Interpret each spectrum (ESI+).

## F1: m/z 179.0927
95.0605/235 = C5H7N2+ (C3H4N2O lost); 97.0398/136 = C4H5N2O+ (C4H6N2 lost); 110.0717/31; 120.0559/40; 137.0823/999 = C6H9N4+ (C2H2O lost); 138.0669/39; 179.0932/203 = C8H11N4O+ precursor
Result: Composition C8H11N4O+; not identified further. RT = 11.3 min

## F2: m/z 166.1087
83.0242/59; 84.0447/38; 124.0871/214 = C6H10N3+ (CH2N2 lost); 125.0823/999 = C5H9N4+ (C2H3N lost); 149.0822/167 = C7H9N4+ (NH3 lost); 166.1091/370 = C7H12N5+ precursor
Result: Composition C7H12N5+; not identified further. RT = 12.0 min

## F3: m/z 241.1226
171.1170/39; 181.1012/40 = C14H13+ (C2H4O2 lost); 197.0962/92 = C14H13O+ (C2H4O lost); 198.1041/219 = C14H14O+•; 199.1118/999 = C14H15O+ (C2H2O lost); 213.1276/242 = C15H17O+ (CO lost); 226.0990/92; 241.1225/423 = C16H17O2+ precursor
Result: Composition C16H17O2+; not identified further. RT = 10.0 min

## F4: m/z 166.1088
83.0244/42; 84.0275/32; 84.0446/32; 124.0871/235 = C6H10N3+ (CH2N2 lost); 125.0823/999 = C5H9N4+ (C2H3N lost); 149.0822/153 = C7H9N4+ (NH3 lost); 166.1092/279 = C7H12N5+ precursor
Result: Composition C7H12N5+; not identified further. RT = 11.3 min

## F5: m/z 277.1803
107.0856/282 = C8H11+; 119.0856/336 = C9H11+; 131.0857/313 = C10H11+; 133.1013/320 = C10H13+; 157.1017/364 = C12H13+; 175.1117/283 = C12H15O+; 185.1317/255 = C14H17+ (C3H8O3 lost); 199.1486/473 = C15H19+ (C2H6O3 lost); 203.1068/591 = C13H15O2+ (C4H10O lost); 217.1233/494 = C14H17O2+ (C3H8O lost); 217.1590/595 = C15H21O+ (C2H4O2 lost); 245.1171/325; 245.1542/999 = C16H21O2+ (CH4O lost); 277.1805/599 = C17H25O3+ precursor
Result: Composition C17H25O3+; not identified further. RT = 9.9 min

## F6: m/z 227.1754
83.0859/52 = C6H11+; 100.1122/999 = C6H14N+; 209.1654/337 = C12H21N2O+ (H2O lost); 210.1853/34; 227.1758/484 = C12H23N2O2+ precursor
Result: Composition C12H23N2O2+; not identified further. RT = 10.8 min

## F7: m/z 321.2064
81.0702/136 = C6H9+; 95.0856/185 = C7H11+; 97.0285/238 = C5H5O2+; 107.0856/168 = C8H11+; 109.1014/197 = C8H13+; 121.1014/166 = C9H13+; 133.1014/136 = C10H13+; 191.1434/416 = C13H19O+; 219.1383/700 = C14H19O2+; 243.1743/143 = C17H23O+ (C2H6O3 lost); 289.1802/390 = C18H25O3+ (CH4O lost); 303.1956/157 = C19H27O3+ (H2O lost); 303.2322/156; 321.2063/999 = C19H29O4+ precursor
Result: Composition C19H29O4+; not identified further. RT = 10.1 min

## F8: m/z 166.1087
83.0242/54; 124.0870/203 = C6H10N3+ (CH2N2 lost); 125.0823/999 = C5H9N4+ (C2H3N lost); 149.0822/176 = C7H9N4+ (NH3 lost); 166.1091/319 = C7H12N5+ precursor
Result: Composition C7H12N5+; not identified further. RT = 11.6 min

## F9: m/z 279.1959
95.0857/68 = C7H11+; 107.0855/69 = C8H11+; 121.1013/64 = C9H13+; 145.1014/114 = C11H13+; 149.0235/147; 159.1172/98 = C12H15+; 163.1119/89 = C11H15O+; 201.1639/132 = C15H21+ (C2H6O3 lost); 205.1222/80 = C13H17O2+ (C4H10O lost); 219.1404/88; 219.1745/415 = C15H23O+ (C2H4O2 lost); 229.1590/133 = C16H21O+ (CH6O2 lost); 247.1696/530 = C16H23O2+ (CH4O lost); 279.1960/999 = C17H27O3+ precursor
Result: Composition C17H27O3+; not identified further. RT = 10.1 min

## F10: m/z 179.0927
95.0605/257 = C5H7N2+ (C3H4N2O lost); 97.0398/144 = C4H5N2O+ (C4H6N2 lost); 110.0713/42 = C5H8N3+ (C3H3NO lost); 120.0555/40; 137.0823/999 = C6H9N4+ (C2H2O lost); 138.0670/32; 179.0931/180 = C8H11N4O+ precursor
Result: Composition C8H11N4O+; not identified further. RT = 11.8 min

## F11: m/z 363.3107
89.0599/999; 90.9767/34; 107.0704/93 = C4H11O3+; 133.0861/574; 151.0967/113 = C6H15O4+; 177.1124/88; 195.1229/906 = C8H19O5+; 282.1570/52; 331.1923/43
Result: Ion C20H43O5+, likely [M+H]+ of C20H42O5; structure open. RT = 10.5 min.
Chance of each structure for C20H42O5 [M+H]+: 3,6,9,12-Tetraoxatetracosan-1-ol, CCCCCCCCCCCCOCCOCCOCCOCCO: 0.30 | 2-[2-[2-(2-dodecan-2-yloxyethoxy)ethoxy]ethoxy]ethanol, CCCCCCCCCCC(C)OCCOCCOCCOCCO: 0.08 | not listed: 0.62

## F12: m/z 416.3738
283.2635/999 = C18H35O2+; 297.2791/391 = C19H37O2+; 343.1310/48; 416.3738/327 = C24H50NO4+ precursor
Result: Composition C24H50NO4+; not identified further. Class: Fatty Acyls. RT = 10.2 min

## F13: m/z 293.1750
111.0443/92 = C6H7O2+; 149.0962/69 = C10H13O+; 153.0548/180 = C8H9O3+; 163.1119/64 = C11H15O+; 181.0497/297 = C9H9O4+; 181.1226/58 = C11H17O2+; 191.1069/207 = C12H15O2+; 195.1018/66 = C11H15O3+ (C6H10O lost); 201.1273/60 = C14H17O+ (C3H8O3 lost); 209.1174/640 = C12H17O3+ (C5H8O lost); 219.1016/123 = C13H15O3+ (C4H10O lost); 237.1125/999 = C13H17O4+ (C4H8 lost); 261.1488/72 = C16H21O3+ (CH4O lost); 293.1760/95 = C17H25O4+ precursor
Result: Composition C17H25O4+; not identified further. RT = 10.0 min

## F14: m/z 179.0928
95.0605/227 = C5H7N2+ (C3H4N2O lost); 97.0398/147 = C4H5N2O+ (C4H6N2 lost); 120.0558/43 = C6H6N3+ (C2H5NO lost); 137.0824/999 = C6H9N4+ (C2H2O lost); 138.0665/38; 161.0824/31; 179.0932/180 = C8H11N4O+ precursor
Result: Composition C8H11N4O+; not identified further. RT = 11.5 min

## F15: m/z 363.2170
81.0701/482 = C6H9+; 93.0701/480 = C7H9+; 95.0858/488 = C7H11+; 107.0854/933 = C8H11+; 109.1015/587 = C8H13+; 119.0856/681 = C9H11+; 137.0964/688 = C9H13O+; 151.1121/660 = C10H15O+; 157.1009/565 = C12H13+; 171.1167/678 = C13H15+; 271.1323/490; 313.1805/539 = C20H25O3+ (CH6O2 lost); 331.1911/930 = C20H27O4+ (CH4O lost); 363.2192/999 = C21H31O5+ precursor
Result: Ion C21H31O5+, likely [M+H]+ of C21H30O5; structure open. RT = 9.9 min

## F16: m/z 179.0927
95.0605/226 = C5H7N2+ (C3H4N2O lost); 97.0398/174 = C4H5N2O+ (C4H6N2 lost); 110.0713/41 = C5H8N3+ (C3H3NO lost); 120.0557/42 = C6H6N3+ (C2H5NO lost); 137.0823/999 = C6H9N4+ (C2H2O lost); 138.0666/47 = C6H8N3O+ (C2H3N lost); 179.0931/213 = C8H11N4O+ precursor
Result: Composition C8H11N4O+; not identified further. RT = 11.9 min

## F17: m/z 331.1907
109.0650/216 = C7H9O+; 123.0806/234 = C8H11O+; 133.0650/245 = C9H9O+; 135.0805/384 = C9H11O+; 141.0912/211 = C8H13O2+; 161.0963/319 = C11H13O+; 175.0756/242 = C11H11O2+; 203.1066/263 = C13H15O2+; 239.1436/209 = C17H19O+ (C3H8O3 lost); 254.2117/744; 257.1539/893 = C17H21O2+ (C3H6O2 lost); 271.1696/230 = C18H23O2+ (C2H4O2 lost); 299.1647/247 = C19H23O3+ (CH4O lost); 331.1906/999 = C20H27O4+ precursor
Result: Composition C20H27O4+; not identified further. RT = 9.9 min

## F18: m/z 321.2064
95.0857/97 = C7H11+; 97.0286/253 = C5H5O2+; 107.0857/112 = C8H11+; 119.0860/102 = C9H11+; 121.1010/91 = C9H13+; 133.1015/97 = C10H13+; 159.1173/104 = C12H15+; 173.1332/96 = C13H17+; 191.1432/389 = C13H19O+; 219.1384/875 = C14H19O2+; 229.1224/111; 289.1430/88; 289.1796/244 = C18H25O3+ (CH4O lost); 321.2061/999 = C19H29O4+ precursor
Result: Composition C19H29O4+; not identified further. RT = 10.0 min

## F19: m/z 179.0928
95.0605/234 = C5H7N2+ (C3H4N2O lost); 97.0397/150 = C4H5N2O+ (C4H6N2 lost); 110.0714/35; 120.0556/45 = C6H6N3+ (C2H5NO lost); 137.0823/999 = C6H9N4+ (C2H2O lost); 138.0663/47 = C6H8N3O+ (C2H3N lost); 179.0931/209 = C8H11N4O+ precursor
Result: Composition C8H11N4O+; not identified further. RT = 11.6 min

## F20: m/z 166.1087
83.0242/54; 84.0275/43; 124.0871/230 = C6H10N3+ (CH2N2 lost); 125.0824/999 = C5H9N4+ (C2H3N lost); 149.0822/169 = C7H9N4+ (NH3 lost); 166.1092/268 = C7H12N5+ precursor
Result: Composition C7H12N5+; not identified further. RT = 11.8 min

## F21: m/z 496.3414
81.0703/161 = C6H9+; 93.0701/129 = C7H9+; 95.0857/261 = C7H11+; 104.1071/399 = C5H14NO+; 107.0856/140 = C8H11+; 109.1014/184 = C8H13+; 121.1011/112 = C9H13+; 123.1171/116 = C9H15+; 133.1018/118 = C10H13+; 184.0737/870 = C5H15NO4P+; 211.2058/194 = C14H27O+; 285.2428/999 = C17H33O3+; 303.2548/168; 393.2978/190
Result: Fragments are those of a lysophosphatidylcholine. Mass fits LPC 16:0, C24H50NO7P, as [M+H]+. RT = 10.0 min

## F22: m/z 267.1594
95.0858/122 = C7H11+; 107.0856/84 = C8H11+; 109.0651/128 = C7H9O+; 109.1012/82 = C8H13+; 119.0859/97 = C9H11+; 123.0805/96 = C8H11O+; 147.1170/82 = C11H15+; 151.0756/157 = C9H11O2+; 193.1225/999 = C12H17O2+ (C3H6O2 lost); 207.1173/77; 207.1381/128 = C13H19O2+ (C2H4O2 lost); 235.1334/156 = C14H19O3+ (CH4O lost); 235.1696/95; 267.1600/249 = C15H23O4+ precursor
Result: Composition C15H23O4+; not identified further. RT = 10.1 min

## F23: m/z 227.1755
83.0856/44 = C6H11+; 90.9768/100; 100.1122/999 = C6H14N+; 209.1653/320 = C12H21N2O+ (H2O lost); 227.1758/487 = C12H23N2O2+ precursor
Result: Composition C12H23N2O2+; not identified further. RT = 10.7 min

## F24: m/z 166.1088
83.0243/58; 84.0276/38; 84.0446/34; 124.0871/281 = C6H10N3+ (CH2N2 lost); 125.0824/999 = C5H9N4+ (C2H3N lost); 149.0822/180 = C7H9N4+ (NH3 lost); 166.1092/338 = C7H12N5+ precursor
Result: Composition C7H12N5+; not identified further. RT = 11.5 min

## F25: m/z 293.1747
101.0598/926 = C5H9O2+; 129.0547/999 = C6H9O3+; 191.1068/155 = C12H15O2+; 233.1539/825 = C15H21O2+ (C2H4O2 lost); 261.1489/879 = C16H21O3+ (CH4O lost); 293.1776/52 = C17H25O4+ precursor
Result: Ion C17H25O4+, likely [M+H]+ of C17H24O4; structure open. RT = 10.5 min.
Chance of each structure for C17H24O4 [M+H]+: COC(=O)CCCC(=O)c1cc(C(C)C)c(OC)cc1C: 0.11 | methyl 5-(4-ethoxy-2,3,6-trimethylphenyl)-5-oxopentanoate, CCOc1cc(C)c(C(=O)CCCC(=O)OC)c(C)c1C: 0.06 | not listed: 0.83

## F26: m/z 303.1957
81.0701/115 = C6H9+; 95.0856/162 = C7H11+; 107.0856/102 = C8H11+; 123.0806/164 = C8H11O+; 133.1014/129 = C10H13+; 151.0757/205 = C9H11O2+; 159.1174/93 = C12H15+; 173.1328/199 = C13H17+; 189.1278/130 = C13H17O+; 207.1379/128 = C13H19O2+ (C6H8O lost); 229.1229/121 = C15H17O2+ (C4H10O lost); 243.1387/144 = C16H19O2+ (C3H8O lost); 285.1852/154 = C19H25O2+ (H2O lost); 303.1959/999 = C19H27O3+ precursor
Result: Composition C19H27O3+; not identified further. RT = 9.8 min

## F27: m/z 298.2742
81.0701/621 = C6H9+; 83.0857/853 = C6H11+; 95.0856/769 = C7H11+; 97.1013/999 = C7H13+; 99.0806/428 = C6H11O+; 109.1013/524 = C8H13+; 111.1169/478 = C8H15+; 123.1168/307 = C9H15+; 135.1169/248 = C10H15+; 149.1328/285 = C11H17+; 245.2267/380 = C18H29+ (2 H2O + NH3 lost); 263.2368/530 = C18H31O+ (H2O + NH3 lost); 281.2479/257 = C18H33O2+ (NH3 lost); 298.2744/564 = C18H36NO2+ precursor
Result: Composition C18H36NO2+; not identified further. RT = 10.3 min

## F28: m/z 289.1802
159.1168/184 = C12H15+; 171.1169/220 = C13H15+; 175.0752/261 = C11H11O2+; 187.1121/187 = C13H15O+; 215.1071/190 = C14H15O2+ (C4H10O lost); 215.1435/210 = C15H19O+ (C3H6O2 lost); 229.1232/372 = C15H17O2+ (C3H8O lost); 229.1585/255 = C16H21O+ (C2H4O2 lost); 231.1381/229 = C15H19O2+ (C3H6O lost); 233.1172/177 = C14H17O3+ (C4H8 lost); 257.1183/231; 257.1537/439 = C17H21O2+ (CH4O lost); 271.1692/307 = C18H23O2+ (H2O lost); 289.1801/999 = C18H25O3+ precursor
Result: Composition C18H25O3+; not identified further. RT = 10.0 min

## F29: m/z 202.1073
84.0811/35 = C5H10N+; 98.0966/46 = C6H12N+; 130.0864/857 = C6H12NO2+ (C3H4O2 lost); 144.1020/212 = C7H14NO2+ (C2H2O2 lost); 156.1020/39 = C8H14NO2+ (CH2O2 lost); 161.0827/36; 202.1076/999 = C9H16NO4+ precursor
Result: Composition C9H16NO4+; not identified further. RT = 13.0 min

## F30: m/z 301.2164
107.0857/694 = C8H11+; 109.1013/459 = C8H13+; 119.0855/169 = C9H11+; 133.1014/263 = C10H13+; 151.1120/636 = C10H15O+; 157.1017/178 = C12H13+; 171.1172/191 = C13H15+; 199.1476/170 = C15H19+; 241.1587/232 = C17H21O+ (C3H8O lost); 241.1954/999 = C18H25+ (C2H4O2 lost); 259.2058/394 = C18H27O+ (C2H2O lost); 269.1541/174; 283.2058/971 = C20H27O+ (H2O lost); 301.2163/617 = C20H29O2+ precursor
Result: Composition C20H29O2+; not identified further. RT = 10.3 min

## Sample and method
Source given for the study: Ocean Environmental Samples
Mass spectrometer: Q Exactive
Study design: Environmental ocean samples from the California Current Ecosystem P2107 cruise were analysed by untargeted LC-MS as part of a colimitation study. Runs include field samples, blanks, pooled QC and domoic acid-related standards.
Sample: method: Q Exactive
Project: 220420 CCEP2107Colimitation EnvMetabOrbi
